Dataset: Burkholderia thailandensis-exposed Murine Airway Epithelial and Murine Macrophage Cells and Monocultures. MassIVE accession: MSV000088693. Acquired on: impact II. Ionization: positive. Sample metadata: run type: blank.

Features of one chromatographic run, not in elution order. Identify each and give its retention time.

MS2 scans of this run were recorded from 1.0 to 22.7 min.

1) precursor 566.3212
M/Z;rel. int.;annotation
86.096;17;C5H12N+
91.054;3;
95.086;3;
104.107;8;C5H14NO+
107.085;2;
119.085;2;
125.000;6;
133.101;3;
146.982;30;C2H5NaO4P+
184.073;100;
361.274;2;
507.248;8;C25H41NaO7P+ (loss of C3H9N)
566.321;49;precursor
2) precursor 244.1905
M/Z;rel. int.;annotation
69.069;5;C5H9+
83.085;12;C6H11+
95.085;11;C7H11+
107.085;8;C8H11+
163.107;10;
226.180;100;C13H24NO2+ (loss of H2O)
3) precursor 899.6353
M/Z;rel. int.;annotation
133.064;2;
158.081;5;C7H12NO3+
161.132;2;
175.148;3;
189.164;3;
201.163;5;C15H21+
215.179;3;
238.143;3;
252.159;2;
321.257;5;C24H33+
339.268;15;C24H35O+
414.300;100;C26H40NO3+
432.310;33;C26H42NO4+
450.321;45;C26H44NO5+
899.634;13;precursor
4) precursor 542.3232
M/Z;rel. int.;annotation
86.096;21;C5H12N+
104.107;55;C5H14NO+
105.110;3;
124.999;17;C2H6O4P+
166.063;6;C5H13NO3P+
184.073;100;C5H15NO4P+
185.076;6;
524.313;2;
542.324;68;precursor
5) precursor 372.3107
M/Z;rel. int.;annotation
85.028;80;C4H5O2+
144.102;5;C7H14NO2+
334.219;8;
352.230;12;
372.310;100;precursor
6) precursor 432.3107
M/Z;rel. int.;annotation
76.039;9;C2H6NO2+
81.070;6;C6H9+
85.064;8;C5H9O+
95.086;7;C7H11+
107.086;10;C8H11+
109.101;6;C8H13+
121.101;8;C9H13+
133.101;9;C10H13+
135.116;9;C10H15+
147.116;9;C11H15+
149.132;7;C11H17+
158.081;10;C7H12NO3+
163.147;4;C12H19+
171.116;3;
173.132;4;C13H17+
175.148;8;C13H19+
177.127;7;C12H17O+
187.147;5;C14H19+
189.163;5;C14H21+
201.163;13;C15H21+
211.148;4;
215.179;9;C16H23+
227.179;3;
254.203;7;
321.257;7;C24H33+
339.268;16;C24H35O+ (loss of C2H7NO3)
414.300;100;C26H40NO3+ (loss of H2O)
432.310;12;precursor
7) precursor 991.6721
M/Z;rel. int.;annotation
104.107;41;C5H14NO+
105.110;2;
184.073;53;C5H15NO4P+
185.076;3;
258.110;2;
478.329;10;
496.340;100;C31H46NO4+
497.343;29;
498.346;4;
991.673;51;precursor
8) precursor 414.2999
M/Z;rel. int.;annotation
76.039;9;C2H6NO2+
81.069;6;C6H9+
95.086;9;C7H11+
107.085;11;C8H11+
121.101;11;C9H13+
133.101;12;C10H13+
147.116;12;C11H15+
158.081;11;C7H12NO3+
161.132;11;C12H17+
163.111;4;C11H15O+
173.133;4;C13H17+
175.149;9;
187.147;5;C14H19+
189.164;6;
201.164;18;C15H21+
211.149;4;
215.179;13;C16H23+
227.180;3;C17H23+
239.179;3;C18H23+
252.159;3;C14H22NO3+
321.258;8;C24H33+ (loss of C2H7NO3)
339.268;16;C24H35O+ (loss of C2H5NO2)
414.300;100;precursor
9) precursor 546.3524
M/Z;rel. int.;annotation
86.096;17;C5H12N+
104.107;81;C5H14NO+
146.982;29;C2H5NaO4P+
184.073;5;
341.305;18;
487.280;24;
546.353;100;precursor
10) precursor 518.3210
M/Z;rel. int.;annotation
86.096;21;C5H12N+
95.085;2;C7H11+
104.107;95;C5H14NO+
146.982;31;C2H5NaO4P+
184.073;9;
313.274;21;C19H37O3+
459.248;25;C21H41NaO7P+ (loss of C3H9N)
518.321;100;precursor
11) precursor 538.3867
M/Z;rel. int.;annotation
86.096;16;C5H12N+
104.107;53;C5H14NO+
125.000;12;C2H6O4P+
184.073;100;C5H15NO4P+
538.385;39;precursor
12) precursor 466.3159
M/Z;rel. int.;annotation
76.039;18;C2H6NO2+
95.085;10;C7H11+
107.085;14;C8H11+
119.086;8;C9H11+
133.101;10;C10H13+
145.101;12;C11H13+
147.117;13;C11H15+
158.081;21;C7H12NO3+ from *C(C)CCC(=O)NCC(=O)O
159.117;19;C12H15+
161.133;9;C12H17+
171.116;11;C13H15+
183.117;9;C14H15+
185.132;9;C14H17+
197.132;8;C15H17+
199.148;27;C15H19+
209.132;28;C16H17+
211.148;17;C16H19+
213.164;24;C16H21+
225.165;12;
227.143;25;C16H19O+
229.159;10;
241.196;7;
319.242;21;
337.252;36;C24H33O+
412.285;100;C26H38NO3+ (loss of 3 H2O)
430.295;82;C26H40NO4+ (loss of 2 H2O)
448.306;14;
466.316;8;precursor
13) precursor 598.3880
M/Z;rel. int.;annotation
86.096;17;C5H12N+
104.106;44;C5H14NO+
124.999;12;C2H6O4P+
184.073;100;C5H15NO4P+
301.140;6;C11H26O7P+
318.118;2;
319.224;15;
598.386;11;precursor
14) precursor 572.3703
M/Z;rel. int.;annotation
86.096;17;C5H12N+
104.107;49;C5H14NO+
105.110;3;
125.000;12;C2H6O4P+
166.063;4;
184.073;100;C5H15NO4P+
185.077;6;
572.370;53;precursor
15) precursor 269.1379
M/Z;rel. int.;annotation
91.055;4;C7H7+
107.085;8;C8H11+
135.080;5;C9H11O+
149.096;49;C10H13O+
191.107;9;C12H15O2+ (loss of C2H6O3)
209.117;100;C12H17O3+ (loss of C2H4O2)
251.127;29;C14H19O4+ (loss of H2O)
269.138;8;precursor
16) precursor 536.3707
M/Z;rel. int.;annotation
86.096;16;C5H12N+
104.107;51;C5H14NO+
124.999;12;C2H6O4P+
184.073;100;C5H15NO4P+
536.370;42;precursor
17) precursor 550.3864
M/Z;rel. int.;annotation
86.096;14;C5H12N+
104.107;49;C5H14NO+
124.999;11;C2H6O4P+
184.073;100;C5H15NO4P+
550.386;59;precursor
18) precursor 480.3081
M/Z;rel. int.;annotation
86.096;27;C5H12N+
95.085;5;C7H11+
104.107;100;C5H14NO+
124.999;31;C2H6O4P+
166.063;8;C5H13NO3P+
184.073;47;C5H15NO4P+
308.294;15;C20H38NO+
339.290;80;C21H39O3+
462.298;17;C23H45NO6P+ (loss of H2O)
480.308;53;precursor
19) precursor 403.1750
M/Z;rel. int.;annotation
69.033;3;
91.054;6;C7H7+
105.070;26;C8H9+
119.049;100;C8H7O+
121.064;13;C8H9O+
265.106;9;C14H17O5+
283.117;8;C14H19O6+
20) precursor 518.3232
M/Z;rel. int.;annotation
86.096;18;C5H12N+
104.107;51;C5H14NO+
125.000;15;C2H6O4P+
184.073;100;C5H15NO4P+
518.324;49;precursor

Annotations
1 (566.3212): Ion formula C28H50NNaO7P+; adduct and structure open. Eluted at 11.19 min.
2 (244.1905): C13H26NO3+; most likely C13H25NO3 as [M+H]+. No structure assigned. Eluted at 7.71 min.
3 (899.6353): Ion formula C52H87N2O10+; adduct and structure open. Eluted at 9.29 min.
4 (542.3232): LPC 20:5, C28H48NO7P, [M+H]+; lysophosphatidylcholine by its class-specific fragments. Double-bond position and branching are not determined. Eluted at 10.79 min.
5 (372.3107): Ion formula C21H42NO4+; adduct and structure open. Class: Fatty Acyls. Eluted at 11.12 min.
6 (432.3107): Ion formula C26H42NO4+; adduct and structure open. Possibly formed in the source. Eluted at 9.28 min.
7 (991.6721): Ion formula C48H101N2O14P2+; adduct and structure open. Eluted at 11.75 min.
8 (414.2999): Ion formula C26H40NO3+; adduct and structure open. Possibly formed in the source. Eluted at 9.28 min.
9 (546.3524): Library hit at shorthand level: LPC 18:0 | C26H54NO7P | [M+Na]+. Eluted at 13.02 min.
10 (518.3210): LPC 16:0, C24H50NO7P, [M+Na]+ (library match). Eluted at 11.72 min.
11 (538.3867): Fragments are those of a lysophosphatidylcholine. Mass fits LPC 19:0, C27H56NO7P, as [M+H]+. The spectrum gives chain length, not branching or attachment site. Eluted at 13.66 min.
12 (466.3159): Neutral formula C26H43NO6 ([M+H]+); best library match glycocholic acid, SMILES OC1CC2C(C(O)CC3CC(O)CCC32C)C2CCC(C(C)CCC(=O)NCC(=O)O)C12C. Eluted at 8.17 min.
13 (598.3880): LPC 24:5, C32H56NO7P, [M+H]+; lysophosphatidylcholine by its class-specific fragments. Eluted at 12.67 min.
14 (572.3703): Fragments are those of a lysophosphatidylcholine. Mass fits LPC 22:4, C30H54NO7P, as [M+H]+. Eluted at 12.28 min.
15 (269.1379): Ion formula C14H21O5+; adduct and structure open. Eluted at 7.77 min.
16 (536.3707): LPC 19:1, C27H54NO7P, [M+H]+; lysophosphatidylcholine by its class-specific fragments. Eluted at 12.65 min.
17 (550.3864): Level 3: LPC 20:1 | C28H56NO7P | [M+H]+. Eluted at 13.27 min.
18 (480.3081): Ion formula C23H47NO7P+; adduct and structure open. Class: Glycerophospholipids. Eluted at 12.01 min.
19 (403.1750): C22H27O7+; most likely C22H26O7 as [M+H]+. No structure assigned. Eluted at 9.19 min.
Structure candidates for C22H26O7 [M+H]+, most likely first: 0.06 Cc1ccc(C2OC3COC(c4ccc(CO)cc4)OC3C(C(O)CO)O2)cc1 (in silico) | 0.04 Cc1ccc(C2OCC3OC(c4ccc(CO)cc4)OC(C(O)CO)C3O2)cc1 (in silico) | 0.04 Cc1ccc(C(=O)OCC(O)C(O)C(O)C2COC(c3ccc(C)cc3)O2)cc1 (in silico) | 0.86 not listed
20 (518.3232): Fragments are those of a lysophosphatidylcholine. Mass fits LPC 18:3, C26H48NO7P, as [M+H]+. Eluted at 10.82 min.
